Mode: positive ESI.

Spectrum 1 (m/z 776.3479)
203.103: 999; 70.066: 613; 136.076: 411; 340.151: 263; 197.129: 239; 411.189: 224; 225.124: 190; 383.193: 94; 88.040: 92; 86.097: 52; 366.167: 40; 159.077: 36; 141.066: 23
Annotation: Ion formula C35H50N7O13+; adduct and structure open. Likely class: Polypeptides. Estimated probability 0.96. RT = 314 s.
Annotated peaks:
- m/z 340.151 C15H22N3O6+
- m/z 225.124 C11H17N2O3+
- m/z 203.103 C8H15N2O4+
- m/z 197.129 C10H17N2O2+
- m/z 136.076 C8H10NO+
- m/z 88.040 C3H6NO2+
- m/z 86.097 C5H12N+
- m/z 70.066 C4H8N+

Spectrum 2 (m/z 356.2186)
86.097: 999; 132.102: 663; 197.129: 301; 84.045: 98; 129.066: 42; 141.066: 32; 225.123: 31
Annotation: Ion formula C17H30N3O5+; adduct and structure open. Estimated probability 1.00. RT = 352 s.
Annotated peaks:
- m/z 197.129 C10H17N2O2+
- m/z 132.102 C6H14NO2+
- m/z 129.066 C5H9N2O2+
- m/z 86.097 C5H12N+
- m/z 84.045 C4H6NO+

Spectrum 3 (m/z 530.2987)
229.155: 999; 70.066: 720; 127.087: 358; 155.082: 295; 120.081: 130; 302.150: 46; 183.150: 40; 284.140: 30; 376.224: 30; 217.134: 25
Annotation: Ion C27H40N5O6+, likely [M+H]+ of C27H39N5O6; structure open. Estimated probability 0.99. RT = 324 s.
Annotated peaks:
- m/z 302.150 C16H20N3O3+
- m/z 229.155 C11H21N2O3+
- m/z 183.150 C10H19N2O+
- m/z 155.082 C7H11N2O2+
- m/z 127.087 C6H11N2O+
- m/z 120.081 C8H10N+
- m/z 70.066 C4H8N+
Candidates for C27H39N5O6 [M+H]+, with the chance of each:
- CCC(C)C(NC(=O)C1CCCN1C(=O)C(Cc1ccccc1)NC(=O)C1CCCN1C(=O)CN)C(=O)O: 0.49
- CC(C)CC(NC(=O)C1CCCN1C(=O)C(Cc1ccccc1)NC(=O)C1CCCN1C(=O)CN)C(=O)O: 0.21
- something else: 0.30

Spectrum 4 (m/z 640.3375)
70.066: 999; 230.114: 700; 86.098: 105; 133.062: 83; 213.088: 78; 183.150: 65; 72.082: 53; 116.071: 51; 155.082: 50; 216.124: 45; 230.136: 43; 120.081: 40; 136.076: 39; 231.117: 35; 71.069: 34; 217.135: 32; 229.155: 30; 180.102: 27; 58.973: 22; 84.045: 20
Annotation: Not annotated. RT = 352 s

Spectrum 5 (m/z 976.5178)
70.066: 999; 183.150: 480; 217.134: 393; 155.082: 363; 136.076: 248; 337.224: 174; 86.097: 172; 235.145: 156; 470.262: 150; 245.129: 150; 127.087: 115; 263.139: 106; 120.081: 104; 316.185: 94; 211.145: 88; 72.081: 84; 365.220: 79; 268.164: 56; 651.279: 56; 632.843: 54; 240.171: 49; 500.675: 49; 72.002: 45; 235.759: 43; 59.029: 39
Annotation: Ion C49H70N9O12+, likely [M+H]+ of C49H69N9O12; structure open. Likely class: Carboxylic acids and derivatives. Estimated probability 0.94. RT = 357 s.
Annotated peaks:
- m/z 651.279 C32H39N6O9+
- m/z 316.185 C10H22N9O3+
- m/z 268.164 C9H18N9O+
- m/z 263.139 C12H17N5O2+•
- m/z 245.129 C14H17N2O2+
- m/z 240.171 C12H22N3O2+
- m/z 235.145 C13H19N2O2+
- m/z 217.134 C13H17N2O+
- m/z 211.145 C11H19N2O2+
- m/z 183.150 C10H19N2O+
- m/z 155.082 C7H11N2O2+
- m/z 136.076 C8H10NO+
- m/z 127.087 C6H11N2O+
- m/z 120.081 C8H10N+
- m/z 86.097 C5H12N+
- m/z 72.081 C4H10N+
- m/z 70.066 C4H8N+
Candidates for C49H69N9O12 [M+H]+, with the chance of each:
- CCC(C)C(NC(=O)C1CCCN1C(=O)CNC(=O)C1CCCN1C(=O)C(Cc1ccccc1)NC(=O)C1CCCN1C(=O)C(NC(=O)C(N)Cc1ccc(O)cc1)C(C)C)C(=O)NC(CO)C(=O)O (in silico): 0.11
- something else: 0.89

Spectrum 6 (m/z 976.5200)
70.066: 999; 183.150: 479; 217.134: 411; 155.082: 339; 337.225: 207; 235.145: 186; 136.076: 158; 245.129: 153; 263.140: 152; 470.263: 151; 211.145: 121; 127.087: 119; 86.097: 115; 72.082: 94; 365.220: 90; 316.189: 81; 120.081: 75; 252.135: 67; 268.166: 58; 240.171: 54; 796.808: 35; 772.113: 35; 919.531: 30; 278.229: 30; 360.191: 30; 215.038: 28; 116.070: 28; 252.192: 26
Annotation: Ion C49H70N9O12+, likely [M+H]+ of C49H69N9O12; structure open. Likely class: Carboxylic acids and derivatives. Estimated probability 0.94. RT = 355 s.
Annotated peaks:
- m/z 365.220 C18H29N4O4+
- m/z 337.225 C17H29N4O3+
- m/z 316.189 C15H22N7O+
- m/z 268.166 C13H22N3O3+
- m/z 263.140 C14H19N2O3+
- m/z 252.135 C12H18N3O3+
- m/z 245.129 C14H17N2O2+
- m/z 240.171 C12H22N3O2+
- m/z 235.145 C13H19N2O2+
- m/z 217.134 C13H17N2O+
- m/z 211.145 C11H19N2O2+
- m/z 183.150 C10H19N2O+
- m/z 155.082 C7H11N2O2+
- m/z 136.076 C8H10NO+
- m/z 127.087 C6H11N2O+
- m/z 120.081 C8H10N+
- m/z 86.097 C5H12N+
- m/z 72.082 C4H10N+
- m/z 70.066 C4H8N+
Candidates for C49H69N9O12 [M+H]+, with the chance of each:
- CCC(C)C(NC(=O)C1CCCN1C(=O)CNC(=O)C1CCCN1C(=O)C(Cc1ccccc1)NC(=O)C1CCCN1C(=O)C(NC(=O)C(N)Cc1ccc(O)cc1)C(C)C)C(=O)NC(CO)C(=O)O (in silico): 0.11
- something else: 0.89

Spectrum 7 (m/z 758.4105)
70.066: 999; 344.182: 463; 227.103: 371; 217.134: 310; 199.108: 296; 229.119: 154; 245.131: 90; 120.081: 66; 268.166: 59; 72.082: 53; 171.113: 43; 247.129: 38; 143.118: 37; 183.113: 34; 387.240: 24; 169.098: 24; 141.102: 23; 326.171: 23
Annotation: Ion formula C37H56N7O10+; adduct and structure open. Likely class: Carboxylic acids and derivatives. Estimated probability 0.99. RT = 330 s.
Annotated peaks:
- m/z 344.182 C15H26N3O6+
- m/z 268.166 C13H22N3O3+
- m/z 229.119 C10H17N2O4+
- m/z 227.103 C10H15N2O4+
- m/z 217.134 C13H17N2O+
- m/z 199.108 C9H15N2O3+
- m/z 171.113 C8H15N2O2+
- m/z 120.081 C8H10N+
- m/z 72.082 C4H10N+
- m/z 70.066 C4H8N+

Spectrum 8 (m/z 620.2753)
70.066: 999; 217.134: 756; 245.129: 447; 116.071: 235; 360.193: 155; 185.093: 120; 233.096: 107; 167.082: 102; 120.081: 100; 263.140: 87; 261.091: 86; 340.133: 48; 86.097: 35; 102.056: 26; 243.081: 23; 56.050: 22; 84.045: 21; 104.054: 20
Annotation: Ion C29H42N5O8S+, likely [M+H]+ of C29H41N5O8S; structure open. Estimated probability 0.99. RT = 322 s.
Annotated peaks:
- m/z 263.140 C14H19N2O3+
- m/z 261.091 C10H17N2O4S+
- m/z 245.129 C14H17N2O2+
- m/z 217.134 C13H17N2O+
- m/z 185.093 C8H13N2O3+
- m/z 167.082 C8H11N2O2+
- m/z 120.081 C8H10N+
- m/z 116.071 C5H10NO2+
- m/z 70.066 C4H8N+
Candidates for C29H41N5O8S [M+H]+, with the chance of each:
- CSCCC(NC(=O)C(N)CCC(=O)O)C(=O)N1CCCC1C(=O)NC(Cc1ccccc1)C(=O)N1CCCC1C(=O)O (in silico): 0.23
- something else: 0.77

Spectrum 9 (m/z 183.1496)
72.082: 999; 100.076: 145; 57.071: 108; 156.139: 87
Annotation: Ion formula C10H19N2O+; adduct and structure open. Estimated probability 1.00. RT = 353 s.
Annotated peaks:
- m/z 156.139 C9H18NO+ loss of HCN
- m/z 100.076 C5H10NO+ loss of C5H9N
- m/z 72.082 C4H10N+
- m/z 57.071 C4H9+

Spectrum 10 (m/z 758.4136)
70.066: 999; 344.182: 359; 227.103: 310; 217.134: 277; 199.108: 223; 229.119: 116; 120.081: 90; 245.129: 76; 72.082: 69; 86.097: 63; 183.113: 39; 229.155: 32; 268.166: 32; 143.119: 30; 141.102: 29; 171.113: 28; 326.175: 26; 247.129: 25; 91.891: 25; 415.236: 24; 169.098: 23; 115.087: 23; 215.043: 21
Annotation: Ion formula C37H56N7O10+; adduct and structure open. Likely class: Carboxylic acids and derivatives. Estimated probability 0.99. RT = 336 s.
Annotated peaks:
- m/z 344.182 C15H26N3O6+
- m/z 245.129 C14H17N2O2+
- m/z 229.119 C10H17N2O4+
- m/z 227.103 C10H15N2O4+
- m/z 217.134 C13H17N2O+
- m/z 199.108 C9H15N2O3+
- m/z 120.081 C8H10N+
- m/z 86.097 C5H12N+
- m/z 72.082 C4H10N+
- m/z 70.066 C4H8N+

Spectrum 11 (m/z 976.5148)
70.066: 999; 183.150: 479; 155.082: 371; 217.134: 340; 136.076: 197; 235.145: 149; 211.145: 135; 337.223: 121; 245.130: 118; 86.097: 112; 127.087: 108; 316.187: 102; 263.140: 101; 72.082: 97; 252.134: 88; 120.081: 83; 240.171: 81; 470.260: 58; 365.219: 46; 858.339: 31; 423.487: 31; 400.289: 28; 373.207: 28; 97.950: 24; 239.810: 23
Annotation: Ion C49H70N9O12+, likely [M+H]+ of C49H69N9O12; structure open. Likely class: Carboxylic acids and derivatives. Estimated probability 0.94. RT = 351 s.
Annotated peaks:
- m/z 337.223 C16H33O7+
- m/z 316.187 C14H26N3O5+
- m/z 263.140 C14H19N2O3+
- m/z 252.134 C12H18N3O3+
- m/z 245.130 C14H17N2O2+
- m/z 240.171 C12H22N3O2+
- m/z 235.145 C13H19N2O2+
- m/z 217.134 C13H17N2O+
- m/z 211.145 C11H19N2O2+
- m/z 183.150 C10H19N2O+
- m/z 155.082 C7H11N2O2+
- m/z 136.076 C8H10NO+
- m/z 127.087 C6H11N2O+
- m/z 120.081 C8H10N+
- m/z 86.097 C5H12N+
- m/z 72.082 C4H10N+
- m/z 70.066 C4H8N+
Candidates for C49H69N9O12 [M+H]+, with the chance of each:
- CCC(C)C(NC(=O)C1CCCN1C(=O)CNC(=O)C1CCCN1C(=O)C(Cc1ccccc1)NC(=O)C1CCCN1C(=O)C(NC(=O)C(N)Cc1ccc(O)cc1)C(C)C)C(=O)NC(CO)C(=O)O (in silico): 0.11
- something else: 0.89

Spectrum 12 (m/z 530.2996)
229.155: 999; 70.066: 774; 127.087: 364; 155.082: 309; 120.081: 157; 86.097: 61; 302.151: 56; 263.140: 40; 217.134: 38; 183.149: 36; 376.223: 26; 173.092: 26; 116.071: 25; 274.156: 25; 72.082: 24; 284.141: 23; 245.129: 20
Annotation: Ion C27H40N5O6+, likely [M+H]+ of C27H39N5O6; structure open. Estimated probability 0.98. RT = 330 s.
Annotated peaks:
- m/z 302.151 C16H20N3O3+
- m/z 263.140 C14H19N2O3+
- m/z 229.155 C11H21N2O3+
- m/z 155.082 C7H11N2O2+
- m/z 127.087 C6H11N2O+
- m/z 120.081 C8H10N+
- m/z 86.097 C5H12N+
- m/z 70.066 C4H8N+
Candidates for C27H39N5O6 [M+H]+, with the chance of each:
- CCC(C)C(NC(=O)C1CCCN1C(=O)C(Cc1ccccc1)NC(=O)C1CCCN1C(=O)CN)C(=O)O: 0.49
- CC(C)CC(NC(=O)C1CCCN1C(=O)C(Cc1ccccc1)NC(=O)C1CCCN1C(=O)CN)C(=O)O: 0.21
- something else: 0.30

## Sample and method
Organism: Bacteroides thetaiotaomicron
Acquired on: Q Exactive
Method: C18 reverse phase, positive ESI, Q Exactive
Strain: VPI-5482
Treatment: no chemical mixture (control)
Extract: methanol-water 1:1
Time: 24 h
Title: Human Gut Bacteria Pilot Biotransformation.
